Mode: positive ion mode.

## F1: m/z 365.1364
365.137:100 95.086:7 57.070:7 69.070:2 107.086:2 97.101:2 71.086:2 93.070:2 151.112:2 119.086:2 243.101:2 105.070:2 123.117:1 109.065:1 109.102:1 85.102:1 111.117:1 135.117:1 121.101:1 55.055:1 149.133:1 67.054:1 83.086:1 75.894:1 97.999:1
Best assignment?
Tentative composition C20H22NaO5+. Observed at 480 s.
Fragment ions: 55.055 = C4H7+; 57.070 = C4H9+; 67.054 = C5H7+; 69.070 = C5H9+; 71.086 = C5H11+; 83.086 = C6H11+; 85.102 = C6H13+; 93.070 = C7H9+; 95.086 = C7H11+; 97.101 = C7H13+; 105.070 = C8H9+; 107.086 = C8H11+; 109.065 = C7H9O+; 109.102 = C8H13+; 111.117 = C8H15+; 119.086 = C9H11+; 123.117 = C9H15+; 135.117 = C10H15+; 149.133 = C11H17+; 151.112 = C10H15O+; 243.101 = C13H16NaO3+; 365.137 = C20H22NaO5+ (precursor)

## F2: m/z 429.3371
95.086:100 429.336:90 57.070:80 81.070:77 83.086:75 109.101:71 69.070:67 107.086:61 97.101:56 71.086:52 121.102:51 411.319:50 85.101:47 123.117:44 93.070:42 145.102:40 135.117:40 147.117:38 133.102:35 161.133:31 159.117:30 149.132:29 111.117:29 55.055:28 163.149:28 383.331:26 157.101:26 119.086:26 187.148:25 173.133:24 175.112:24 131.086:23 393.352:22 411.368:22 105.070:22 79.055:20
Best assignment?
Level 3: C28H44O3 | [M+H]+ | Ergosterol peroxide or isomer | CC(C)C(C)C=CC(C)C1CCC2C1(C)CCC1C23C=CC2(CC(O)CCC12C)OO3. Belongs to Steroids and steroid derivatives. Observed at 475 s.
Fragment ions: 55.055 = C4H7+; 57.070 = C4H9+; 69.070 = C5H9+; 79.055 = C6H7+; 81.070 = C6H9+; 83.086 = C6H11+; 93.070 = C7H9+; 95.086 = C7H11+; 97.101 = C7H13+; 105.070 = C8H9+; 107.086 = C8H11+; 109.101 = C8H13+; 119.086 = C9H11+; 123.117 = C9H15+; 131.086 = C10H11+; 135.117 = C10H15+; 145.102 = C11H13+; 147.117 = C11H15+; 149.132 = C11H17+; 157.101 = C12H13+; 159.117 = C12H15+; 161.133 = C12H17+; 163.149 = C12H19+; 173.133 = C13H17+; 175.112 = C12H15O+; 187.148 = C14H19+; 429.336 = C28H45O3+ (precursor)

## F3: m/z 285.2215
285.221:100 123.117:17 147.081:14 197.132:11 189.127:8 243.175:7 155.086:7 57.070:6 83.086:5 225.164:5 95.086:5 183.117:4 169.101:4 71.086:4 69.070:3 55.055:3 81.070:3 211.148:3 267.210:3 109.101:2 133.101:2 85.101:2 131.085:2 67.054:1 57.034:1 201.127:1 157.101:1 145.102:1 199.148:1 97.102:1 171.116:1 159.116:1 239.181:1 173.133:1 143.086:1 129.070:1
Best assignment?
Likely formula C20H28O ([M+H]+, ion C20H29O+). Class: Prenol lipids. Observed at 472 s.
Ranked candidates for C20H28O [M+H]+: 7-Dehydroabietanone, CC(C)c1ccc2c(c1)C(=O)CC1C(C)(C)CCCC21C, p=0.49; something else, p=0.51
Fragment ions: 55.055 = C4H7+; 57.034 = C3H5O+; 57.070 = C4H9+; 67.054 = C5H7+; 69.070 = C5H9+; 71.086 = C5H11+; 81.070 = C6H9+; 83.086 = C6H11+; 85.101 = C6H13+; 95.086 = C7H11+; 97.102 = C7H13+; 109.101 = C8H13+; 123.117 = C9H15+; 129.070 = C10H9+; 131.085 = C10H11+; 143.086 = C11H11+; 145.102 = C11H13+; 147.081 = C10H11O+; 155.086 = C12H11+; 157.101 = C12H13+; 159.116 = C12H15+; 169.101 = C13H13+; 171.116 = C13H15+; 173.133 = C13H17+; 183.117 = C14H15+; 189.127 = C13H17O+; 197.132 = C15H17+; 199.148 = C15H19+; 201.127 = C14H17O+; 211.148 = C16H19+; 225.164 = C17H21+; 243.175 = C17H23O+; 267.210 = C20H27+; 285.221 = C20H29O+ (precursor)

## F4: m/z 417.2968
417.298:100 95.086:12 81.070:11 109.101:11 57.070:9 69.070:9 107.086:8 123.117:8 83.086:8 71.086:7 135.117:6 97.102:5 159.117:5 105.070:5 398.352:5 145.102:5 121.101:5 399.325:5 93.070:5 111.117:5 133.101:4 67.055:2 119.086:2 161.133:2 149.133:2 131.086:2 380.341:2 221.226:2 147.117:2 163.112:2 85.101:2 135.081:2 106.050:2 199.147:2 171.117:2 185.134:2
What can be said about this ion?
Likely formula C24H42O4 ([M+Na]+, ion C24H42NaO4+). Observed at 474 s.
Fragment ions: 57.070 = C4H9+; 67.055 = C5H7+; 69.070 = C5H9+; 71.086 = C5H11+; 81.070 = C6H9+; 83.086 = C6H11+; 85.101 = C6H13+; 93.070 = C7H9+; 95.086 = C7H11+; 97.102 = C7H13+; 105.070 = C8H9+; 107.086 = C8H11+; 109.101 = C8H13+; 111.117 = C8H15+; 119.086 = C9H11+; 123.117 = C9H15+; 131.086 = C10H11+; 135.081 = C9H11O+; 135.117 = C10H15+; 145.102 = C11H13+; 147.117 = C11H15+; 149.133 = C11H17+; 159.117 = C12H15+; 161.133 = C12H17+; 163.112 = C11H15O+; 171.117 = C13H15+; 185.134 = C14H17+; 221.226 = C16H29+; 417.298 = C24H42NaO4+ (precursor)

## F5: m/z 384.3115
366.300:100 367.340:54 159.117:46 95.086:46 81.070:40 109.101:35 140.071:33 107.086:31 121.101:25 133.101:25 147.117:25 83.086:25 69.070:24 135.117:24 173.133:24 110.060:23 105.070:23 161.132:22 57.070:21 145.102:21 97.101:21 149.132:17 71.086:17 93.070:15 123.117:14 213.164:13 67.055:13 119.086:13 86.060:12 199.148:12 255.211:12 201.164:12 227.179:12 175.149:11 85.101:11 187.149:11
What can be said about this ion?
The ion is C22H42NO4+. Observed at 479 s.
Fragment ions: 57.070 = C4H9+; 67.055 = C5H7+; 69.070 = C5H9+; 71.086 = C5H11+; 81.070 = C6H9+; 83.086 = C6H11+; 85.101 = C6H13+; 86.060 = C4H8NO+; 93.070 = C7H9+; 95.086 = C7H11+; 97.101 = C7H13+; 105.070 = C8H9+; 107.086 = C8H11+; 109.101 = C8H13+; 110.060 = C6H8NO+; 119.086 = C9H11+; 123.117 = C9H15+; 135.117 = C10H15+; 140.071 = C7H10NO2+; 145.102 = C11H13+; 147.117 = C11H15+; 149.132 = C11H17+; 159.117 = C12H15+; 161.132 = C12H17+; 173.133 = C13H17+; 175.149 = C13H19+; 187.149 = C14H19+; 199.148 = C15H19+; 201.164 = C15H21+; 255.211 = C19H27+; 366.300 = C22H40NO3+

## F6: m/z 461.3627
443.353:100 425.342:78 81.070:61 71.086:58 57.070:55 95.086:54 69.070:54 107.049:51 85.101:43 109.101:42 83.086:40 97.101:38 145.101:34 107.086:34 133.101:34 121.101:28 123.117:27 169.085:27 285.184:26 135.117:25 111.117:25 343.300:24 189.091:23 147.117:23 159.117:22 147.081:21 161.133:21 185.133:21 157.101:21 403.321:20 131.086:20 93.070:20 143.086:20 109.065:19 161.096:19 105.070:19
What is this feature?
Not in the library, but it fragments like cholestan-6-oxo-3,5-diol (LMST01010126) (CC(C)CCCC(C)C1CCC2C3CC(=O)C4(O)CC(O)CCC4(C)C3CCC12C) offset by +42.0106 = +C2H2O. So [M+H]+ of C29H48O4. The scaffold is a hypothesis. Observed at 477 s.
Fragment ions: 57.070 = C4H9+; 69.070 = C5H9+; 71.086 = C5H11+; 81.070 = C6H9+; 83.086 = C6H11+; 85.101 = C6H13+; 93.070 = C7H9+; 95.086 = C7H11+; 97.101 = C7H13+; 105.070 = C8H9+; 107.086 = C8H11+; 109.101 = C8H13+; 111.117 = C8H15+; 123.117 = C9H15+; 131.086 = C10H11+; 135.117 = C10H15+; 143.086 = C11H11+; 145.101 = C11H13+; 147.081 = C10H11O+; 147.117 = C11H15+; 157.101 = C12H13+; 159.117 = C12H15+; 161.096 = C11H13O+; 161.133 = C12H17+; 185.133 = C14H17+; 425.342 = C29H45O2+; 443.353 = C29H47O3+

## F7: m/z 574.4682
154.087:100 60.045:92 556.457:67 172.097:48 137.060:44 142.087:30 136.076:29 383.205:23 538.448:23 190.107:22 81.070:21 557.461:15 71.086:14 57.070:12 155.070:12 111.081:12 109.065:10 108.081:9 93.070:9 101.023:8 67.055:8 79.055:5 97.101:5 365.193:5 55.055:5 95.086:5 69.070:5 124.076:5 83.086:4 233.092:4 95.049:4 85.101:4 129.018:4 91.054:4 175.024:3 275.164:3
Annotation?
Level 4: C32H63NO7 | [M+H]+. Observed at 487 s.
Fragment ions: 55.055 = C4H7+; 57.070 = C4H9+; 60.045 = C2H6NO+; 67.055 = C5H7+; 69.070 = C5H9+; 71.086 = C5H11+; 79.055 = C6H7+; 81.070 = C6H9+; 83.086 = C6H11+; 85.101 = C6H13+; 93.070 = C7H9+; 95.049 = C6H7O+; 95.086 = C7H11+; 97.101 = C7H13+; 101.023 = C4H5O3+; 108.081 = C7H10N+; 109.065 = C7H9O+; 111.081 = C7H11O+; 124.076 = C7H10NO+; 129.018 = C5H5O4+; 136.076 = C8H10NO+; 137.060 = C8H9O2+; 142.087 = C7H12NO2+; 154.087 = C8H12NO2+; 155.070 = C8H11O3+; 172.097 = C8H14NO3+; 190.107 = C8H16NO4+; 538.448 = C32H60NO5+; 556.457 = C32H62NO6+

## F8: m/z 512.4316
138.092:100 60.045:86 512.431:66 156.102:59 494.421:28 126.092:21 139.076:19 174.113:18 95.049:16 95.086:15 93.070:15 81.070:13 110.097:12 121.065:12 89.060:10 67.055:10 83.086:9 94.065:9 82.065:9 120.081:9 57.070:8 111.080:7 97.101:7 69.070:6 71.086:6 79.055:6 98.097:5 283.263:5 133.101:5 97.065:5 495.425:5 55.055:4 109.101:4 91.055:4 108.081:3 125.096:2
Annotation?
Level 4: C30H58NO5+. Observed at 476 s.
Fragment ions: 55.055 = C4H7+; 57.070 = C4H9+; 60.045 = C2H6NO+; 67.055 = C5H7+; 69.070 = C5H9+; 71.086 = C5H11+; 79.055 = C6H7+; 81.070 = C6H9+; 82.065 = C5H8N+; 83.086 = C6H11+; 91.055 = C7H7+; 93.070 = C7H9+; 94.065 = C6H8N+; 95.049 = C6H7O+; 95.086 = C7H11+; 97.065 = C6H9O+; 97.101 = C7H13+; 98.097 = C6H12N+; 109.101 = C8H13+; 110.097 = C7H12N+; 111.080 = C7H11O+; 120.081 = C8H10N+; 121.065 = C8H9O+; 126.092 = C7H12NO+; 138.092 = C8H12NO+; 139.076 = C8H11O2+; 156.102 = C8H14NO2+; 174.113 = C8H16NO3+; 283.263 = C18H35O2+; 494.421 = C30H56NO4+; 512.431 = C30H58NO5+ (precursor)

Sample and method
Instrument: Q Exactive
Method: C18 RP-UHPLC Q Exactive positive
Run type: blank
Dataset: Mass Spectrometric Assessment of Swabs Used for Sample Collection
Keywords: Swab, metabolomics, GNPS, feces
Repository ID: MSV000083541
